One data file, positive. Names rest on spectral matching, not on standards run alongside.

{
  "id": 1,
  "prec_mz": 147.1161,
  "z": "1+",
  "ions": {"55.0174": 6, "55.0538": [20, "C4H7+"], "56.9643": 32, "57.0329": 6, "65.0382": [7, "C5H5+"], "67.0536": [9, "C5H7+"], "68.9816": 6, "79.0535": [16, "C6H7+"], "81.0693": [5, "C6H9+"], "83.0485": 5, "84.9590": 19, "86.9919": 10, "91.0535": [100, "C7H7+"], "93.0690": [7, "C7H9+"], "95.0485": 7, "101.0189": 6, "103.0534": [11, "C8H7+"], "105.0025": 12, "105.0690": [63, "C8H9+"], "117.0690": [13, "C9H9+"], "119.0182": 14, "119.0293": 32, "119.0846": [53, "C9H11+"], "128.9849": 5, "129.0690": 8, "132.9777": 11, "137.0398": 15, "147.1159": [27, "precursor"]}
}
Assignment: The ion is C11H15+. Possibly formed in the source. Observed at 1314 s.

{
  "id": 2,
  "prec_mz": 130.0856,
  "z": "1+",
  "ions": {"55.0538": [9, "C4H7+"], "56.0490": [17, "C3H6N+"], "56.9643": 2, "57.0694": 2, "58.0646": 2, "67.0537": 4, "70.0646": [5, "C4H8N+"], "72.0801": 2, "73.0516": 2, "82.0644": 4, "84.0437": [43, "C4H6NO+"], "84.0801": [100, "C5H10N+"], "95.0485": 3, "102.0908": 2, "103.0534": 6, "111.9843": 5, "112.0748": 3, "115.0534": 3, "130.0854": [12, "precursor"]}
}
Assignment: The ion is C6H12NO2+. Observed at 1312 s.

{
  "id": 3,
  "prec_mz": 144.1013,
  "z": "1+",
  "ions": {"53.0381": [12, "C4H5+"], "55.0174": [10, "C3H3O+"], "55.0538": [17, "C4H7+"], "56.0490": [22, "C3H6N+"], "57.0331": [5, "C3H5O+"], "57.0695": [4, "C4H9+"], "60.0440": [6, "C2H6NO+"], "68.0488": [9, "C4H6N+"], "69.0694": [6, "C5H9+"], "70.0362": 6, "70.0645": [68, "C4H8N+"], "80.0487": [9, "C5H6N+"], "81.0327": [10, "C5H5O+"], "84.0436": [29, "C4H6NO+"], "84.0800": [7, "C5H10N+"], "84.9588": 8, "88.0385": [12, "C3H6NO2+"], "96.0434": [15, "C5H6NO+"], "98.0591": [100, "C5H8NO+"], "98.0955": [49, "C6H12N+"], "113.0461": 5, "114.0542": [4, "C5H8NO2+"], "115.0531": 10, "117.0691": 6, "126.0540": 19, "129.0679": 7, "129.9846": 12, "144.1008": [9, "precursor"]}
}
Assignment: The ion is C7H14NO2+. Observed at 1311 s.

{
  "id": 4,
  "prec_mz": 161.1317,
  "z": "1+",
  "ions": {"55.0175": 7, "55.0538": [14, "C4H7+"], "56.9643": 25, "67.0536": [13, "C5H7+"], "69.0329": 11, "69.0694": [7, "C5H9+"], "79.0536": [23, "C6H7+"], "81.0692": [16, "C6H9+"], "85.0127": 8, "91.0534": [57, "C7H7+"], "93.0691": [12, "C7H9+"], "103.0232": 20, "105.0690": [100, "C8H9+"], "115.0536": 13, "117.0689": [14, "C9H9+"], "119.0293": 10, "119.0679": 11, "119.0847": [52, "C9H11+"], "121.0338": 10, "121.0639": 10, "128.0612": 7, "133.0337": 33, "133.0635": 11, "133.1003": [32, "C10H13+"], "137.0401": 8, "146.0717": 23, "151.0444": 11, "161.1315": [35, "precursor"]}
}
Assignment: The ion is C12H17+. Observed at 1313 s.

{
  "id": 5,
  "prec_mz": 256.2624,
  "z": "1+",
  "ions": {"55.0537": [3, "C4H7+"], "57.0693": [24, "C4H9+"], "69.0694": [5, "C5H9+"], "71.0849": [6, "C5H11+"], "74.0593": [5, "C3H8NO+"], "81.0694": [4, "C6H9+"], "84.9589": 10, "88.0749": [24, "C4H10NO+"], "100.0748": [3, "C5H10NO+"], "102.0904": [17, "C5H12NO+"], "116.1065": [4, "C6H14NO+"], "130.1211": [3, "C7H16NO+"], "137.1192": 2, "155.0952": 2, "256.2623": [100, "precursor"]}
}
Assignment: [M+H]+ of Palmitamide (C16H33NO); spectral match. CCCCCCCCCCCCCCCC(N)=O Shorthand FA 16:0 amide. Branching and double-bond position are not determined by this spectrum. Observed at 1317 s.

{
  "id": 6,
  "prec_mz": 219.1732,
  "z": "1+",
  "ions": {"55.0538": [16, "C4H7+"], "56.9643": 14, "57.0694": [10, "C4H9+"], "67.0536": [15, "C5H7+"], "69.0692": [11, "C5H9+"], "77.0379": [11, "C6H5+"], "79.0536": [18, "C6H7+"], "81.0692": [18, "C6H9+"], "84.9590": 19, "93.0690": [25, "C7H9+"], "95.0484": [41, "C6H7O+"], "95.0848": [14, "C7H11+"], "98.9745": 7, "105.0438": 11, "105.0693": [9, "C8H9+"], "107.0846": [22, "C8H11+"], "109.1008": [6, "C8H13+"], "117.0690": [7, "C9H9+"], "119.0847": [9, "C9H11+"], "121.1003": [23, "C9H13+"], "133.1006": [9, "C10H13+"], "135.1159": [16, "C10H15+"], "140.9999": 11, "149.1317": [9, "C11H17+"], "192.9645": 7, "203.1418": [44, "C14H19O+"], "204.9986": 7, "219.1732": [100, "precursor"]}
}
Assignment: The ion is C15H23O+. Observed at 1310 s.
Ranked candidates for C15H24O2 [M+H-H2O]+: 3,5-Di-tert-butyl-4-hydroxybenzyl alcohol, CC(C)(C)c1cc(CO)cc(C(C)(C)C)c1O (28%); other (72%)

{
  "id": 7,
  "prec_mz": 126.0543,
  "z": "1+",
  "ions": {"53.0381": [19, "C4H5+"], "55.0174": 4, "55.0538": [5, "C4H7+"], "56.0490": [11, "C3H6N+"], "56.9643": 2, "68.0489": 3, "69.0568": 3, "70.0645": [12, "C4H8N+"], "80.0487": [100, "C5H6N+"], "81.0328": [8, "C5H5O+"], "81.0566": 2, "82.0643": 4, "83.0722": 3, "84.0436": [11, "C4H6NO+"], "96.0434": 3, "98.0592": [10, "C5H8NO+"], "108.0435": [26, "C6H6NO+"], "109.0274": 2, "126.0540": [36, "precursor"]}
}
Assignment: The ion is C6H8NO2+. Observed at 1316 s.

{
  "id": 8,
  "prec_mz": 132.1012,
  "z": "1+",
  "ions": {"55.9339": 17, "55.9448": 5, "56.9644": 3, "58.0647": [6, "C3H8N+"], "58.9946": 3, "69.0693": [15, "C5H9+"], "86.0052": 12, "86.0592": [6, "C4H8NO+"], "86.0957": [100, "C5H12N+"], "91.0534": 4, "92.0569": 6, "95.0485": 3, "103.9100": 3, "104.0486": 5, "105.0693": 3, "115.0535": 4, "117.0564": 16, "117.0660": 2, "117.9452": 2, "117.9654": 3, "130.0641": 2}
}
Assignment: C6H14NO2+; most likely C6H13NO2 as [M+H]+. No structure assigned. Class: Carboxylic acids and derivatives. Observed at 1312 s.
Ranked candidates for C6H13NO2 [M+H]+: Isoleucine, CCC(C)C(N)C(=O)O (33%); Leucine, CC(C)CC(N)C(=O)O (5%); other (62%)

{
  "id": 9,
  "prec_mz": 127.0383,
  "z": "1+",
  "ions": {"53.0018": 2, "53.0382": [51, "C4H5+"], "55.0174": [53, "C3H3O+"], "55.0538": [7, "C4H7+"], "56.0489": 2, "56.9644": 2, "57.0330": [9, "C3H5O+"], "62.9286": 1, "67.0173": 1, "67.0537": 2, "69.0329": [5, "C4H5O+"], "71.0122": 2, "71.0485": [16, "C4H7O+"], "79.0536": 4, "81.0328": [36, "C5H5O+"], "81.0692": 6, "83.0120": [4, "C4H3O2+"], "83.0484": [3, "C5H7O+"], "84.0435": 1, "85.0277": [3, "C4H5O2+"], "85.0502": 2, "95.0485": 1, "97.0068": 2, "99.0024": 2, "99.0433": [8, "C5H7O2+"], "109.0275": [25, "C6H5O2+"], "113.0180": 3, "127.0380": [100, "precursor"]}
}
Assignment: The ion is C6H7O3+. Observed at 1311 s.

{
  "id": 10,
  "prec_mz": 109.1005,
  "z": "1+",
  "ions": {"51.0226": [5, "C4H3+"], "53.0382": [87, "C4H5+"], "55.0174": 9, "55.0538": [27, "C4H7+"], "58.9975": 3, "59.9299": 2, "60.9376": 3, "65.0381": [15, "C5H5+"], "66.0459": 5, "67.0537": [100, "C5H7+"], "69.0693": [8, "C5H9+"], "72.9365": 45, "77.0379": 3, "79.0536": [40, "C6H7+"], "80.0489": 5, "81.0328": 40, "81.0692": [44, "C6H9+"], "90.9470": 14, "91.0536": 7, "94.0406": 18, "95.0152": 3, "95.0484": 9, "105.0438": 3, "107.0485": 2, "109.1004": [28, "precursor"]}
}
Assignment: The ion is C8H13+. Possibly formed in the source. Observed at 1315 s.

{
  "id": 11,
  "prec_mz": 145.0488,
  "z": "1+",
  "ions": {"53.0381": [43, "C4H5+"], "55.0174": [31, "C3H3O+"], "55.0538": 4, "56.9643": 19, "57.0330": [22, "C3H5O+"], "69.0329": [10, "C4H5O+"], "71.0121": [11, "C3H3O2+"], "71.0485": [57, "C4H7O+"], "80.9443": 4, "81.0327": [19, "C5H5O+"], "83.0120": [42, "C4H3O2+"], "84.9589": 35, "85.0276": [17, "C4H5O2+"], "88.0749": 3, "91.0534": 5, "97.0277": 3, "98.9548": 3, "99.0432": [100, "C5H7O2+"], "101.0225": [9, "C4H5O3+"], "102.9693": 4, "105.0690": 7, "115.0533": 6, "116.9653": 10, "117.0690": 9, "127.0380": [18, "C6H7O3+"], "130.0766": 5, "130.9808": 34, "145.0486": [8, "precursor"]}
}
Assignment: The ion is C6H9O4+. Possibly formed in the source. Observed at 1307 s.

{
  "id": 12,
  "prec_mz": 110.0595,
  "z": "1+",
  "ions": {"53.0382": [4, "C4H5+"], "54.0334": [5, "C3H4N+"], "54.0415": 3, "55.0173": [4, "C3H3O+"], "55.0288": 3, "55.0538": [12, "C4H7+"], "56.0492": [2, "C3H6N+"], "59.9297": 3, "64.9960": 1, "65.0380": [20, "C5H5+"], "67.0410": 27, "67.0536": [6, "C5H7+"], "68.0488": [4, "C4H6N+"], "68.0569": 4, "69.0330": 1, "73.9369": 1, "80.0487": [10, "C5H6N+"], "80.0569": 3, "81.0330": 1, "81.0566": 2, "82.0643": [41, "C5H8N+"], "83.0484": 2, "83.0597": 1, "92.0487": [11, "C6H6N+"], "93.0442": 1, "95.0355": 1, "96.0435": 1, "110.0591": [100, "precursor"]}
}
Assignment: The ion is C6H8NO+. Observed at 1317 s.

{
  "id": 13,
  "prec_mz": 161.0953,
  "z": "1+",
  "ions": {"55.0174": [10, "C3H3O+"], "55.0538": [14, "C4H7+"], "56.9643": 20, "67.0537": [16, "C5H7+"], "69.0329": [14, "C4H5O+"], "69.0693": [11, "C5H9+"], "79.0536": [24, "C6H7+"], "81.0691": [19, "C6H9+"], "91.0534": [58, "C7H7+"], "93.0691": [13, "C7H9+"], "103.0231": 23, "103.0533": [9, "C8H7+"], "105.0690": [100, "C8H9+"], "115.0532": [14, "C9H7+"], "117.0689": [16, "C9H9+"], "119.0294": 10, "119.0677": 10, "119.0847": [54, "C9H11+"], "121.0337": 10, "121.0640": [14, "C8H9O+"], "132.9777": 9, "133.0336": 37, "133.0640": [14, "C9H9O+"], "133.0831": 10, "133.1002": [36, "C10H13+"], "146.0715": [19, "C10H10O+•"], "151.0441": 12, "161.0950": [55, "precursor"]}
}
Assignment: The ion is C11H13O+. Observed at 1316 s.

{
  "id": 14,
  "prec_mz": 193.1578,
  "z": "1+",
  "ions": {"55.0174": [15, "C3H3O+"], "55.0538": [43, "C4H7+"], "56.9643": 58, "57.0331": [11, "C3H5O+"], "57.0694": [23, "C4H9+"], "67.0537": [59, "C5H7+"], "69.0693": [16, "C5H9+"], "79.0536": [51, "C6H7+"], "81.0692": [100, "C6H9+"], "83.0486": [11, "C5H7O+"], "84.9590": 71, "91.0535": [44, "C7H7+"], "93.0691": [22, "C7H9+"], "95.0484": [28, "C6H7O+"], "95.0847": [40, "C7H11+"], "98.9746": 12, "100.9902": 29, "105.0691": [32, "C8H9+"], "107.0848": [11, "C8H11+"], "109.0640": [61, "C7H9O+"], "109.1000": [16, "C8H13+"], "119.0847": [30, "C9H11+"], "123.0798": [15, "C8H11O+"], "133.1004": [20, "C10H13+"], "165.0063": 20, "178.0770": 11, "183.0172": 13, "193.1576": [23, "precursor"]}
}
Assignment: The ion is C13H21O+. Observed at 1312 s.

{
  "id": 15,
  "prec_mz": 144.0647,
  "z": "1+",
  "ions": {"53.0382": [9, "C4H5+"], "55.0174": [7, "C3H3O+"], "55.0538": [20, "C4H7+"], "56.0490": [22, "C3H6N+"], "57.0332": [5, "C3H5O+"], "60.0439": [6, "C2H6NO+"], "68.0490": [5, "C4H6N+"], "69.0330": [6, "C4H5O+"], "69.0693": [9, "C5H9+"], "70.0365": 5, "70.0645": [67, "C4H8N+"], "80.0487": [10, "C5H6N+"], "81.0328": [8, "C5H5O+"], "84.0437": [28, "C4H6NO+"], "84.0800": 7, "84.9590": 5, "88.0385": [10, "C3H6NO2+"], "96.0436": [13, "C5H6NO+"], "98.0592": [100, "C5H8NO+"], "98.0956": 52, "102.0541": [5, "C4H8NO2+"], "114.0545": [5, "C5H8NO2+"], "115.0532": 7, "117.0691": 5, "126.0540": [18, "C6H8NO2+"], "129.0679": 10, "129.9848": 11, "144.0646": [48, "precursor"]}
}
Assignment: The ion is C6H10NO3+. Observed at 1314 s.

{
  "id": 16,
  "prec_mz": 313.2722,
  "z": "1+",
  "ions": {"55.0537": [11, "C4H7+"], "56.9641": 3, "57.0329": [33, "C3H5O+"], "57.0693": [100, "C4H9+"], "67.0535": [11, "C5H7+"], "69.0691": [13, "C5H9+"], "71.0847": [59, "C5H11+"], "81.0690": [17, "C6H9+"], "83.0846": [15, "C6H11+"], "85.1003": [33, "C6H13+"], "89.0588": 5, "95.0845": [26, "C7H11+"], "97.1002": [9, "C7H13+"], "103.0742": 3, "109.1001": [13, "C8H13+"], "111.1159": 2, "123.1158": [4, "C9H15+"], "239.2357": 3, "257.2458": [5, "C16H33O2+"], "295.1937": 3, "299.0603": 4, "313.2721": [43, "precursor"]}
}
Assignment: The ion is C19H37O3+. Observed at 1314 s.

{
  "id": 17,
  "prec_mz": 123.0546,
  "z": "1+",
  "ions": {"53.0382": [8, "C4H5+"], "55.0538": 2, "67.0536": 6, "72.9364": 4, "78.0332": [2, "C5H4N+"], "79.0535": 3, "80.0487": [90, "C5H6N+"], "81.0692": 5, "90.9469": 2, "95.0483": 8, "95.0847": 2, "96.0436": [29, "C5H6NO+"], "105.0024": 7, "105.0439": [2, "C6H5N2+"], "106.0279": [3, "C6H4NO+"], "123.0543": [100, "precursor"]}
}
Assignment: Level 2: Nicotinamide | C6H6N2O | [M+H]+ | NC(=O)c1cccnc1 The isomer Isonicotinamide (NC(=O)c1ccncc1) fits about as well. Observed at 1313 s.

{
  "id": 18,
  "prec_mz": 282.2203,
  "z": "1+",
  "ions": {"56.9643": 2, "57.0694": [3, "C4H9+"], "69.0694": [3, "C5H9+"], "73.0462": 2, "82.0719": 2, "84.9588": 11, "91.0568": 2, "98.9745": 2, "102.9694": 2, "131.0001": 2, "134.0953": [32, "C9H12N+"], "210.1269": [3, "C15H16N+"], "211.1343": [9, "C15H17N+•"], "237.0262": 2, "239.9245": 1, "258.9691": 1, "266.9976": 4, "267.9281": 4, "267.9983": 7, "268.9765": 12, "282.2203": [100, "precursor"]}
}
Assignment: The ion is C20H28N+. Observed at 1310 s.
Ranked candidates for C20H27N [M+H]+: N-phenyl-4-(2,4,4-trimethylpentan-2-yl)aniline, CC(C)(C)CC(C)(C)c1ccc(Nc2ccccc2)cc1 (11%); DBDPA, CC(C)(C)c1ccc(Nc2ccc(C(C)(C)C)cc2)cc1 (4%); other (85%)

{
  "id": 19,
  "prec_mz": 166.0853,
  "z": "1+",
  "ions": {"55.0540": [6, "C4H7+"], "55.9339": 5, "67.0538": [10, "C5H7+"], "70.0649": [5, "C4H8N+"], "79.0535": [6, "C6H7+"], "80.0488": [14, "C5H6N+"], "82.0646": [9, "C5H8N+"], "91.0538": [6, "C7H7+"], "92.0487": [11, "C6H6N+"], "93.0691": [9, "C7H9+"], "94.0645": [10, "C6H8N+"], "95.0484": [7, "C6H7O+"], "96.0437": [17, "C5H6NO+"], "101.9490": 7, "103.0534": [19, "C8H7+"], "106.0641": [9, "C7H8N+"], "108.0434": [42, "C6H6NO+"], "110.0595": [10, "C6H8NO+"], "120.0799": [100, "C8H10N+"], "123.0670": 6, "124.0381": [7, "C6H6NO2+"], "124.0752": [7, "C7H10NO+"], "129.0148": 11, "138.0540": [21, "C7H8NO2+"], "138.0904": [13, "C8H12NO+"], "148.0382": 14, "148.0746": [19, "C9H10NO+"], "166.0851": [50, "precursor"]}
}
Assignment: C9H12NO2+; most likely C9H11NO2 as [M+H]+. No structure assigned. Observed at 1309 s.
Ranked candidates for C9H11NO2 [M+H]+: Phenylalanine, NC(Cc1ccccc1)C(=O)O (18%); 5-(hydroxymethyl)-1-prop-2-enylpyrrole-2-carbaldehyde, C=CCn1c(C=O)ccc1CO (6%); other (76%)

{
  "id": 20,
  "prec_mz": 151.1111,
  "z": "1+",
  "ions": {"55.0174": [21, "C3H3O+"], "55.0538": [37, "C4H7+"], "56.9418": 83, "65.0381": [42, "C5H5+"], "67.0537": [100, "C5H7+"], "68.9815": 34, "72.9365": 55, "79.0535": [76, "C6H7+"], "81.0328": [42, "C5H5O+"], "81.0692": [88, "C6H9+"], "86.9920": 45, "90.9470": 44, "91.0534": [46, "C7H7+"], "95.0484": [61, "C6H7O+"], "95.0848": [62, "C7H11+"], "104.9070": 45, "104.9624": 44, "105.0025": 70, "105.0690": [89, "C8H9+"], "107.0846": [19, "C8H11+"], "109.0640": [28, "C7H9O+"], "110.0341": 30, "119.0181": 25, "122.9729": 21, "123.0796": [82, "C8H11O+"], "132.9018": 52, "133.1003": [17, "C10H13+"], "151.1109": [43, "precursor"]}
}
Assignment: The ion is C10H15O+. Observed at 1318 s.

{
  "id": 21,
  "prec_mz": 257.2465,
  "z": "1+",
  "ions": {"55.0538": [30, "C4H7+"], "56.9643": 13, "57.0694": [100, "C4H9+"], "67.0536": [22, "C5H7+"], "69.0693": [27, "C5H9+"], "71.0849": [36, "C5H11+"], "79.0535": [9, "C6H7+"], "81.0693": [20, "C6H9+"], "83.0848": [14, "C6H11+"], "84.9591": 26, "85.1006": [10, "C6H13+"], "89.0591": 8, "93.0691": [13, "C7H9+"], "95.0847": [29, "C7H11+"], "103.0743": [9, "C5H11O2+"], "105.0692": 8, "107.0850": [11, "C8H11+"], "108.0436": 13, "109.1008": [13, "C8H13+"], "119.0847": 9, "121.1005": [10, "C9H13+"], "125.0700": 16, "135.1160": [12, "C10H15+"], "147.1157": 17, "161.1312": 11, "175.1468": 12, "201.1636": 9, "240.0842": 10}
}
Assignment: The ion is C16H33O2+. Observed at 1314 s.
Ranked candidates for C16H32O2 [M+H]+: Palmitic acid, CCCCCCCCCCCCCCCC(=O)O (7%); other (93%)

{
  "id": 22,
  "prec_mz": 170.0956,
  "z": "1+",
  "ions": {"55.0173": 3, "55.0539": [4, "C4H7+"], "55.9338": 21, "56.0489": [4, "C3H6N+"], "65.0380": [5, "C5H5+"], "68.0490": [4, "C4H6N+"], "70.0644": [6, "C4H8N+"], "80.0488": [3, "C5H6N+"], "81.0327": 3, "82.0647": [4, "C5H8N+"], "84.0803": 3, "92.0485": [41, "C6H6N+"], "93.0564": [68, "C6H7N+•"], "95.0482": 3, "96.0434": 5, "96.0799": 6, "97.0512": 3, "98.0596": 4, "101.9488": 10, "110.0589": 9, "119.9592": 4, "124.0746": 11, "126.0539": 3, "142.0853": 9, "152.0694": 6, "153.0684": [5, "C12H9+"], "160.0444": 3, "170.0952": [100, "precursor"]}
}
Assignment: The ion is C12H12N+. Observed at 1308 s.

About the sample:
Source: Homo sapiens
Mass spectrometer: Orbitrap Fusion Lumos
Extract: cold ethanol protein precipitation
Group: suite 1 material A
Method: C18 HSS T3, positive mode
Material: plasma (NIST RM 8231 suite)
Dataset: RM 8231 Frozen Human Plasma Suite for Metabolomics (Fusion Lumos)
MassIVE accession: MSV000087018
